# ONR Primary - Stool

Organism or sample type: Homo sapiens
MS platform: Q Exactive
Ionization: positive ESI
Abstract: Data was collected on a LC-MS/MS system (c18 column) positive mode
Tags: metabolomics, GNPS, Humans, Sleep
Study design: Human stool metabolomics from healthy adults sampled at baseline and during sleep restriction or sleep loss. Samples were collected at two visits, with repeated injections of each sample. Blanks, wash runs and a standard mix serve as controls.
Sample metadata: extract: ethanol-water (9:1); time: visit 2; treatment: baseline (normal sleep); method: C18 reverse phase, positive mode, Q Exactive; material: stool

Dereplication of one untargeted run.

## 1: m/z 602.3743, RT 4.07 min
55.0546 ... 2 | 67.0545 ... 2 | 73.0287 ... 1 | 83.0855 ... 2 | 87.0440 ... 2 | 89.0597 ... 24 "C4H9O2+" | 97.1011 ... 6 "C7H13+" | 99.0439 ... 2 | 107.0854 ... 2 | 125.0960 ... 7 "C8H13O+" | 133.0858 ... 11 | 177.1121 ... 2 | 189.1122 ... 1 | 197.1167 ... 3 | 215.1277 ... 100 "C11H19O4+" | 216.1311 ... 6 | 241.1431 ... 1 | 259.1535 ... 14 "C13H23O5+" | 303.1795 ... 9 "C15H27O6+" | 347.2061 ... 4 | 391.2319 ... 1
Interpretation: Likely formula C27H52O13 ([M+NH4]+, ion C27H56NO13+).
Structure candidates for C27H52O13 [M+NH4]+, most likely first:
O=C(O)CCCCCCCC(=O)OCCOCCOCCOCCOCCOCCOCCOCCOCCO (in silico) (15%)
O=C(CCCCCCCC(=O)OCCOCCOCCOCCOCCO)OCCOCCOCCOCCO (in silico) (7%)
none of these (78%)

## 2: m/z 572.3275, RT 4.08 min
59.0495 ... 2 | 87.0440 ... 5 "C4H7O2+" | 89.0598 ... 9 "C4H9O2+" | 97.1012 ... 1 | 99.0442 ... 1 | 103.0388 ... 11 "C4H7O3+" | 103.0753 ... 4 | 107.0857 ... 1 | 109.1014 ... 1 | 125.0960 ... 4 | 133.0856 ... 5 | 177.1114 ... 1 | 185.1181 ... 1 | 189.1126 ... 1 | 197.1176 ... 1 | 215.1278 ... 100 "C11H19O4+" | 216.1306 ... 6 | 259.1540 ... 10 "C13H23O5+" | 303.1787 ... 6 | 347.2060 ... 2 | 479.2862 ... 1
Interpretation: Likely formula C25H46O13 ([M+NH4]+, ion C25H50NO13+).
Structure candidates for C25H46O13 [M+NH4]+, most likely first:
O=C(O)CCCCCCCC(=O)OCCOCCOCCOCCOCCOCCOCCOCC(=O)O (in silico) (9%)
O=COCOCCOCCOCCOCCOCCOCCOCCOC(=O)CCCCCCCC(=O)O (in silico) (3%)
none of these (88%)

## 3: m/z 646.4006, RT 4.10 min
55.0546 ... 2 | 67.0545 ... 1 | 73.0286 ... 1 | 79.0543 ... 1 | 83.0855 ... 2 | 87.0440 ... 2 | 89.0596 ... 27 "C4H9O2+" | 97.1011 ... 7 "C7H13+" | 99.0439 ... 2 | 107.0854 ... 2 | 125.0960 ... 7 "C8H13O+" | 133.0858 ... 13 | 177.1120 ... 3 | 189.1124 ... 1 | 197.1170 ... 3 | 215.1277 ... 100 "C11H19O4+" | 216.1310 ... 5 | 241.1432 ... 2 | 259.1536 ... 13 "C13H23O5+" | 260.1573 ... 1 | 303.1793 ... 9 "C15H27O6+" | 347.2058 ... 3
Interpretation: Likely formula C29H56O14 ([M+NH4]+, ion C29H60NO14+).
Structure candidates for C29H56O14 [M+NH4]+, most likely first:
O=C(O)CCCCCCCC(=O)OCCOCCOCCOCCOCCOCCOCCOCCOCCOCCO (in silico) (16%)
none of these (84%)

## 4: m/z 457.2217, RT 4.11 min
67.0546 ... 12 "C5H7+" | 81.0336 ... 11 "C5H5O+" | 89.0596 ... 4 | 93.0696 ... 4 "C7H9+" | 95.0490 ... 100 "C6H7O+" | 95.0856 ... 3 | 96.0527 ... 3 | 109.0649 ... 3 | 121.1012 ... 3 | 131.0855 ... 4 "C10H11+" | 133.1017 ... 4 | 157.1010 ... 5 "C12H13+" | 171.0801 ... 3 | 171.1173 ... 3 | 193.1012 ... 4 | 199.0752 ... 3 | 209.0970 ... 3 | 223.1115 ... 4 | 257.1527 ... 3 | 421.2051 ... 5 | 439.2119 ... 8 "C26H31O6+ loss of H2O" | 457.2217 ... 15 "C26H33O7+ (precursor)"
Interpretation: Ion formula C26H33O7+; adduct and structure open.

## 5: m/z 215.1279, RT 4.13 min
55.0547 ... 9 "C4H7+" | 67.0546 ... 6 "C5H7+" | 69.0338 ... 3 "C4H5O+" | 69.0700 ... 2 "C5H9+" | 79.0544 ... 5 "C6H7+" | 81.0699 ... 3 "C6H9+" | 83.0856 ... 11 "C6H11+" | 84.9597 ... 4 | 93.0696 ... 1 "C7H9+" | 95.0854 ... 1 | 97.1012 ... 28 "C7H13+" | 99.0438 ... 1 | 107.0854 ... 7 "C8H11+" | 109.1012 ... 1 "C8H13+" | 125.0959 ... 18 "C8H13O+ loss of C3H6O3" | 135.0803 ... 1 | 158.9275 ... 1 | 176.9384 ... 1 | 189.1122 ... 3 "C9H17O4+ loss of C2H2" | 194.9488 ... 1 | 198.0492 ... 2 | 215.1277 ... 100 "C11H19O4+ (precursor)"
Interpretation: Ion formula C11H19O4+; adduct and structure open.

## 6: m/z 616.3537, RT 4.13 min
73.0286 ... 3 | 73.0652 ... 1 | 79.0545 ... 3 | 83.0856 ... 2 | 87.0441 ... 8 "C4H7O2+" | 89.0597 ... 13 "C4H9O2+" | 97.1012 ... 3 | 99.0443 ... 2 | 103.0388 ... 15 "C4H7O3+" | 103.0757 ... 5 "C5H11O2+" | 125.0961 ... 5 "C8H13O+" | 133.0861 ... 6 | 158.8073 ... 2 | 215.1068 ... 3 | 215.1277 ... 100 "C11H19O4+" | 216.1306 ... 4 | 258.0077 ... 1 | 259.1540 ... 9 "C13H23O5+" | 283.7145 ... 1 | 303.1794 ... 3 | 347.2066 ... 2 | 503.1740 ... 1
Interpretation: Likely formula C27H50O14 ([M+NH4]+, ion C27H54NO14+).

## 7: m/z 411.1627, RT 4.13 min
67.0545 ... 6 "C5H7+" | 89.0598 ... 3 | 91.0542 ... 3 | 95.0491 ... 6 "C6H7O+" | 107.0855 ... 13 "C8H11+" | 109.1010 ... 3 | 131.0853 ... 22 "C10H11+" | 149.0959 ... 17 "C10H13O+" | 199.1328 ... 100 "C11H19O3+" | 200.1358 ... 22 | 223.8316 ... 3 | 231.0981 ... 4 "C12H16NaO3+" | 291.1206 ... 18 "C14H20NaO5+" | 351.1414 ... 41 "C16H24NaO7+ loss of C2H4O2" | 411.1617 ... 45 "C18H28NaO9+ (precursor)"
Interpretation: Likely formula C18H28O9 ([M+Na]+, ion C18H28NaO9+).
Structure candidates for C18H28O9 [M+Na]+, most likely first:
CC(=O)OCC(OC(C)=O)C1(C)CCC(C(C)(COC(C)=O)OC(C)=O)O1 (9%)
CC(=O)OCC(C)C(OC(C)=O)C1OC(OC(C)=O)CC(OC(C)=O)C1C (3%)
none of these (88%)

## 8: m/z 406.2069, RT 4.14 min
73.0286 ... 13 "C3H5O2+" | 81.0702 ... 7 "C6H9+" | 89.0597 ... 43 "C4H9O2+" | 93.0697 ... 11 "C7H9+" | 97.1008 ... 7 "C7H13+" | 99.0441 ... 7 "C5H7O2+" | 105.0697 ... 6 "C8H9+" | 107.0857 ... 14 "C8H11+" | 121.1012 ... 10 "C9H13+" | 131.0856 ... 50 "C10H11+" | 133.0858 ... 7 | 139.1116 ... 8 "C9H15O+" | 149.0959 ... 49 "C10H13O+" | 155.0679 ... 11 | 171.0622 ... 9 | 211.1331 ... 13 "C12H19O3+" | 227.0891 ... 13 | 229.1435 ... 100 "C12H21O4+" | 230.1469 ... 11 | 273.1696 ... 32 "C14H25O5+" | 274.1727 ... 8 | 351.1428 ... 10
Interpretation: Likely formula C18H28O9 ([M+NH4]+, ion C18H32NO9+).

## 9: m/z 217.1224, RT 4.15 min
57.0703 ... 58 "C4H9+" | 58.0734 ... 1 | 161.0597 ... 100 "C10H9O2+ loss of C4H8" | 162.0631 ... 6 | 189.1268 ... 1 | 217.1221 ... 32 "C14H17O2+ (precursor)"
Interpretation: Ion formula C14H17O2+; adduct and structure open.

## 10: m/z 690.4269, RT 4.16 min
55.0547 ... 2 | 67.0545 ... 2 | 73.0286 ... 1 | 79.0544 ... 2 | 83.0855 ... 2 | 87.0440 ... 4 "C4H7O2+" | 89.0597 ... 32 "C4H9O2+" | 97.1012 ... 6 "C7H13+" | 99.0439 ... 3 | 107.0853 ... 2 | 125.0960 ... 7 "C8H13O+" | 133.0858 ... 16 | 177.1118 ... 4 | 189.1121 ... 2 | 197.1165 ... 3 | 215.1278 ... 100 "C11H19O4+" | 216.1311 ... 5 | 241.1427 ... 3 | 259.1534 ... 14 "C13H23O5+" | 303.1794 ... 9 "C15H27O6+" | 347.2055 ... 4 | 391.2328 ... 2
Interpretation: Likely formula C31H60O15 ([M+NH4]+, ion C31H64NO15+).
Structure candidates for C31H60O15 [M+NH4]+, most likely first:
O=C(O)CCCCCCCC(=O)OCCOCCOCCOCCOCCOCCOCCOCCOCCOCCOCCO (in silico) (20%)
none of these (80%)

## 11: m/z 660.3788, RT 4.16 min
59.0495 ... 6 "C3H7O+" | 81.0337 ... 2 | 81.0699 ... 2 | 83.0856 ... 2 | 87.0443 ... 6 "C4H7O2+" | 89.0598 ... 16 "C4H9O2+" | 93.0700 ... 2 | 97.1013 ... 5 "C7H13+" | 99.0440 ... 6 "C5H7O2+" | 103.0388 ... 20 "C4H7O3+" | 103.0753 ... 4 "C5H11O2+" | 107.0861 ... 2 | 125.0959 ... 6 "C8H13O+" | 133.0859 ... 7 | 147.0653 ... 2 | 147.1010 ... 2 | 185.1168 ... 6 "C10H17O3+" | 215.1279 ... 100 "C11H19O4+" | 216.1310 ... 8 | 259.1541 ... 13 "C13H23O5+" | 303.1789 ... 7 "C15H27O6+" | 347.2059 ... 5 "C17H31O7+"
Interpretation: Likely formula C29H54O15 ([M+NH4]+, ion C29H58NO15+). Class: Carboxylic acids and derivatives.
Structure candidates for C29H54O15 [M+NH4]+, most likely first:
O=C(O)CCCCCCCC(=O)OCCOCCOCCOCCOCCOCCOCCOCCOCCOCC(=O)O (in silico) (22%)
none of these (78%)

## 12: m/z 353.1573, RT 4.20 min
55.0545 ... 2 | 57.0706 ... 1 | 71.0491 ... 1 | 81.0700 ... 3 "C6H9+" | 83.0856 ... 2 | 89.0598 ... 2 "C4H9O2+" | 91.0538 ... 2 "C7H7+" | 93.0698 ... 21 "C7H9+" | 97.0645 ... 2 "C6H9O+" | 105.0698 ... 2 "C8H9+" | 107.0854 ... 2 "C8H11+" | 109.1008 ... 2 "C8H13+" | 126.0912 ... 4 | 133.1011 ... 14 | 151.1116 ... 10 "C10H15O+" | 211.1331 ... 9 "C12H19O3+" | 233.1146 ... 6 "C12H18NaO3+" | 293.1353 ... 51 "C14H22NaO5+ loss of C2H4O2" | 353.1566 ... 100 "C16H26NaO7+ (precursor)"
Interpretation: Likely formula C16H26O7 ([M+Na]+, ion C16H26NaO7+).

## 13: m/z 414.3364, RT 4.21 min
79.0540 ... 1 | 84.0807 ... 5 "C5H10N+" | 89.0597 ... 5 | 95.0853 ... 1 | 100.0749 ... 1 | 107.0854 ... 1 | 112.0755 ... 28 "C6H10NO+" | 124.1123 ... 1 | 131.0850 ... 1 | 133.0857 ... 1 | 133.1013 ... 1 | 135.1164 ... 1 | 147.1166 ... 2 "C11H15+" | 161.1325 ... 3 "C12H17+" | 273.2217 ... 2 "C19H29O+" | 313.1420 ... 1 | 414.3361 ... 100 "C27H44NO2+ (precursor)"
Interpretation: Ion formula C27H44NO2+; adduct and structure open.

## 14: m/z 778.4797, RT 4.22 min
55.0547 ... 3 | 67.0546 ... 2 | 71.0494 ... 1 | 73.0287 ... 2 | 79.0544 ... 2 | 87.0442 ... 5 "C4H7O2+" | 89.0597 ... 36 "C4H9O2+" | 97.1012 ... 8 "C7H13+" | 99.0442 ... 3 | 107.0856 ... 3 | 125.0961 ... 7 "C8H13O+" | 131.0854 ... 2 | 133.0859 ... 14 | 177.1121 ... 3 | 189.1120 ... 2 | 197.1173 ... 4 | 215.1279 ... 100 "C11H19O4+" | 216.1305 ... 5 | 241.1435 ... 3 | 259.1537 ... 15 "C13H23O5+" | 303.1797 ... 9 "C15H27O6+" | 347.2071 ... 4
Interpretation: Likely formula C35H68O17 ([M+NH4]+, ion C35H72NO17+).
Structure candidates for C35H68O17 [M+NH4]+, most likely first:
O=C(O)CCCCCCCC(=O)OCCOCCOCCOCCOCCOCCOCCOCCOCCOCCOCCOCCOCCO (in silico) (22%)
none of these (78%)

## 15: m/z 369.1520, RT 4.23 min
62.8835 ... 2 | 65.9384 ... 2 | 79.0541 ... 4 "C6H7+" | 86.9427 ... 3 | 93.0699 ... 3 "C7H9+" | 105.0697 ... 4 "C8H9+" | 107.0855 ... 24 "C8H11+" | 121.1007 ... 3 "C9H13+" | 134.9571 ... 2 | 149.0965 ... 25 "C10H13O+" | 167.1066 ... 4 "C10H15O2+" | 177.8244 ... 2 | 189.0886 ... 12 "C10H14NaO2+" | 248.7850 ... 3 | 249.1092 ... 46 "C12H18NaO4+" | 309.1306 ... 61 "C14H22NaO6+ loss of C2H4O2" | 369.1515 ... 100 "C16H26NaO8+ (precursor)"
Interpretation: Likely formula C16H26O8 ([M+Na]+, ion C16H26NaO8+).

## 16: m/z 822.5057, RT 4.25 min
55.0547 ... 2 | 67.0547 ... 1 | 71.0493 ... 2 | 79.0545 ... 5 "C6H7+" | 81.0336 ... 2 | 81.0700 ... 2 | 87.0439 ... 5 "C4H7O2+" | 89.0597 ... 40 "C4H9O2+" | 97.1013 ... 6 "C7H13+" | 99.0437 ... 2 | 107.0851 ... 2 | 117.0698 ... 2 | 125.0960 ... 8 "C8H13O+" | 133.0858 ... 20 | 177.1122 ... 4 "C8H17O4+" | 197.1162 ... 2 | 215.1278 ... 100 "C11H19O4+" | 216.1311 ... 2 | 241.1419 ... 2 | 259.1535 ... 15 "C13H23O5+" | 303.1801 ... 9 "C15H27O6+" | 347.2070 ... 3
Interpretation: Likely formula C37H72O18 ([M+NH4]+, ion C37H76NO18+).
Structure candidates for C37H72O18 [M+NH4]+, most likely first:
O=C(O)CCCCCCCC(=O)OCCOCCOCCOCCOCCOCCOCCOCCOCCOCCOCCOCCOCCOCCO (in silico) (17%)
none of these (83%)

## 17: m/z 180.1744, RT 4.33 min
55.0546 ... 5 "C4H7+" | 67.0545 ... 5 "C5H7+" | 69.0700 ... 4 "C5H9+" | 79.0542 ... 5 "C6H7+" | 81.0700 ... 11 "C6H9+ loss of C6H13N" | 83.0855 ... 5 "C6H11+ loss of C6H11N" | 84.0808 ... 4 "C5H10N+ loss of C7H12" | 93.0699 ... 11 "C7H9+ loss of C5H13N" | 95.0855 ... 11 "C7H11+ loss of C5H11N" | 96.0806 ... 5 "C6H10N+ loss of C6H12" | 97.1010 ... 4 "C7H13+ loss of C5H9N" | 107.0855 ... 11 "C8H11+ loss of C4H11N" | 109.1012 ... 4 "C8H13+ loss of C4H9N" | 110.0962 ... 4 "C7H12N+ loss of C5H10" | 120.0805 ... 8 | 121.0881 ... 4 | 121.1013 ... 12 "C9H13+ loss of C3H9N" | 124.1120 ... 4 "C8H14N+ loss of C4H8" | 135.1170 ... 4 "C10H15+ loss of C2H7N" | 138.0914 ... 7 | 163.1480 ... 8 "C12H19+ loss of NH3" | 180.1744 ... 100 "C12H22N+ (precursor)"
Interpretation: Ion formula C12H22N+; adduct and structure open. Possibly formed in the source.

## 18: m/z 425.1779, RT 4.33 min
59.0495 ... 3 | 67.0544 ... 3 | 81.0699 ... 3 | 89.0595 ... 6 "C4H9O2+" | 91.0540 ... 3 | 93.0698 ... 10 "C7H9+" | 105.0695 ... 7 "C8H9+" | 117.0695 ... 3 | 119.0854 ... 6 "C9H11+" | 121.0750 ... 9 | 121.1011 ... 10 "C9H13+" | 145.1013 ... 14 "C11H13+" | 163.1116 ... 36 "C11H15O+" | 181.1221 ... 5 "C11H17O2+" | 223.1322 ... 17 "C13H19O3+" | 245.1138 ... 9 "C13H18NaO3+" | 283.1531 ... 8 "C15H23O5+" | 305.1353 ... 66 "C15H22NaO5+" | 306.1394 ... 6 | 365.1566 ... 100 "C17H26NaO7+ loss of C2H4O2" | 366.1596 ... 9 | 425.1769 ... 96 "C19H30NaO9+ (precursor)"
Interpretation: Likely formula C19H30O9 ([M+Na]+, ion C19H30NaO9+).
Structure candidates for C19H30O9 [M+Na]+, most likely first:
CCC(OC(C)=O)C(C)C1OC(OC(C)=O)(C(=O)OC)CC(OC(C)=O)C1C (7%)
CC(=O)OCC(OC(C)=O)C(OC(C)=O)C1OC(C)(C)CC(OC(C)=O)C1C (5%)
CCC(OC(C)=O)C(OC(C)=O)C1OC(C)(C(=O)OC)CC(OC(C)=O)C1C (4%)
CCC(OC(C)=O)C(OC(C)=O)C1OC(OC(C)=O)(C(=O)OC)CC(C)C1C (4%)
none of these (80%)

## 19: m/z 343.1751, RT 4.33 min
67.0546 ... 3 | 71.0494 ... 6 "C4H7O+" | 79.0544 ... 8 "C6H7+" | 81.0700 ... 10 "C6H9+" | 83.0492 ... 3 | 91.0542 ... 11 "C7H7+" | 93.0698 ... 26 "C7H9+" | 95.0489 ... 3 | 105.0698 ... 31 "C8H9+" | 107.0851 ... 13 "C8H11+" | 117.0695 ... 16 "C9H9+" | 119.0855 ... 14 "C9H11+" | 121.0644 ... 15 "C8H9O+" | 121.1011 ... 26 "C9H13+" | 135.0802 ... 6 "C9H11O+" | 135.1169 ... 14 "C10H15+" | 145.1010 ... 50 "C11H13+" | 163.1116 ... 100 "C11H15O+" | 164.1152 ... 5 | 181.1219 ... 7 "C11H17O2+" | 223.1329 ... 45 "C13H19O3+" | 283.1541 ... 20 "C15H23O5+ loss of C2H4O2"
Interpretation: Likely formula C17H26O7 ([M+H]+, ion C17H27O7+).

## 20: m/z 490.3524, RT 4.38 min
70.0654 ... 15 "C4H8N+" | 89.0597 ... 3 | 93.0698 ... 3 | 100.0756 ... 8 "C5H10NO+" | 107.0855 ... 3 | 110.0600 ... 3 | 121.0645 ... 13 "C8H9O+" | 133.0859 ... 3 | 147.1173 ... 6 "C11H15+" | 156.1017 ... 4 | 161.0962 ... 3 | 161.1326 ... 33 "C12H17+" | 165.0912 ... 7 "C10H13O2+" | 255.2111 ... 22 "C19H27+" | 273.2211 ... 44 "C19H29O+" | 274.2244 ... 3 | 383.2938 ... 25 "C26H39O2+" | 412.3207 ... 28 "C27H42NO2+ loss of C2H6O3" | 430.3311 ... 100 "C27H44NO3+ loss of C2H4O2" | 431.3345 ... 12 | 472.3418 ... 11 "C29H46NO4+ loss of H2O" | 490.3526 ... 49 "C29H48NO5+ (precursor)"
Interpretation: Ion formula C29H48NO5+; adduct and structure open.

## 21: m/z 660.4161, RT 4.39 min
50.9220 ... 2 | 71.0494 ... 2 | 81.0335 ... 3 | 81.0701 ... 4 "C6H9+" | 83.0492 ... 4 | 87.0443 ... 3 | 89.0598 ... 38 "C4H9O2+" | 121.1005 ... 6 "C9H13+" | 133.0856 ... 22 | 229.1431 ... 100 "C12H21O4+" | 230.1469 ... 3 | 262.2773 ... 3 | 273.1696 ... 14 "C14H25O5+" | 317.1960 ... 12 "C16H29O6+" | 360.1365 ... 3
Interpretation: Likely formula C30H58O14 ([M+NH4]+, ion C30H62NO14+).
Structure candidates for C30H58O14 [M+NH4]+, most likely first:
O=C(CCCCCCCCC(=O)OCCOCCOCCOCCOCCO)OCCOCCOCCOCCOCCO (in silico) (11%)
O=C(O)CCCCCCCCC(=O)OCCOCCOCCOCCOCCOCCOCCOCCOCCOCCO (in silico) (5%)
none of these (84%)

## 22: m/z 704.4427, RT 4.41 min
55.0546 ... 2 | 69.0699 ... 2 | 71.0493 ... 2 | 79.0544 ... 3 | 81.0336 ... 2 | 81.0699 ... 2 | 83.0494 ... 1 | 87.0441 ... 6 "C4H7O2+" | 89.0596 ... 35 "C4H9O2+" | 93.0697 ... 2 | 95.0852 ... 3 | 97.1013 ... 2 | 121.1010 ... 7 "C9H13+" | 133.0858 ... 18 | 139.1115 ... 6 "C9H15O+" | 177.1112 ... 2 | 211.1321 ... 2 | 229.1434 ... 100 "C12H21O4+" | 230.1467 ... 6 | 273.1688 ... 14 "C14H25O5+" | 317.1952 ... 8 "C16H29O6+" | 593.8794 ... 2
Interpretation: Likely formula C32H62O15 ([M+NH4]+, ion C32H66NO15+).
Structure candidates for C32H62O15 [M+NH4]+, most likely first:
O=C(O)CCCCCCCCC(=O)OCCOCCOCCOCCOCCOCCOCCOCCOCCOCCOCCO (in silico) (12%)
O=C(CCCCCCCCC(=O)OCCOCCOCCOCCOCCOCCO)OCCOCCOCCOCCOCCO (in silico) (4%)
none of these (84%)

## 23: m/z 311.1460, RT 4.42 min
53.9785 ... 2 | 61.9197 ... 2 | 64.9721 ... 2 | 73.0874 ... 2 | 75.9213 ... 2 | 98.9571 ... 2 | 99.9156 ... 3 | 133.1013 ... 10 | 149.0959 ... 3 "C10H13O+" | 191.1039 ... 10 "C10H16NaO2+" | 223.0824 ... 3 | 251.1248 ... 47 "C12H20NaO4+ loss of C2H4O2" | 252.1265 ... 3 | 308.2479 ... 3 | 311.1458 ... 100 "C14H24NaO6+ (precursor)"
Interpretation: Ion formula C14H24NaO6+; adduct and structure open.

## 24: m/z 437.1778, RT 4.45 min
81.0703 ... 3 "C6H9+" | 89.0596 ... 5 "C4H9O2+" | 91.0544 ... 5 "C7H7+" | 95.0492 ... 3 "C6H7O+" | 117.0696 ... 23 "C9H9+" | 119.0853 ... 6 "C9H11+" | 129.0552 ... 4 "C6H9O3+" | 129.0698 ... 4 "C10H9+" | 131.0855 ... 13 "C10H11+" | 133.1013 ... 14 | 141.9050 ... 3 | 142.0773 ... 4 | 157.1017 ... 5 "C12H13+" | 175.1118 ... 7 "C12H15O+" | 235.1319 ... 4 "C14H19O3+" | 243.1589 ... 21 "C13H23O4+" | 257.1142 ... 7 "C14H18NaO3+" | 313.8458 ... 4 | 317.1361 ... 16 "C16H22NaO5+" | 377.1574 ... 59 "C18H26NaO7+ loss of C2H4O2" | 378.1618 ... 6 | 437.1779 ... 100 "C20H30NaO9+ (precursor)"
Interpretation: Likely formula C20H30O9 ([M+Na]+, ion C20H30NaO9+).

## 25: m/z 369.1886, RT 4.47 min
57.0705 ... 3 "C4H9+" | 67.0545 ... 7 "C5H7+" | 69.0332 ... 3 "C4H5O+" | 71.0494 ... 19 "C4H7O+" | 79.0544 ... 10 "C6H7+" | 81.0699 ... 15 "C6H9+" | 85.0647 ... 64 "C5H9O+" | 93.0698 ... 16 "C7H9+" | 107.0855 ... 9 "C8H11+" | 121.1011 ... 7 "C9H13+" | 149.1323 ... 32 "C11H17+" | 167.1429 ... 14 "C11H19O+" | 189.1235 ... 5 | 249.1463 ... 6 "C13H22NaO3+" | 288.0594 ... 4 | 309.1661 ... 49 "C15H26NaO5+ loss of C2H4O2" | 369.1885 ... 100 "C17H30NaO7+ (precursor)"
Interpretation: Likely formula C17H30O7 ([M+Na]+, ion C17H30NaO7+).
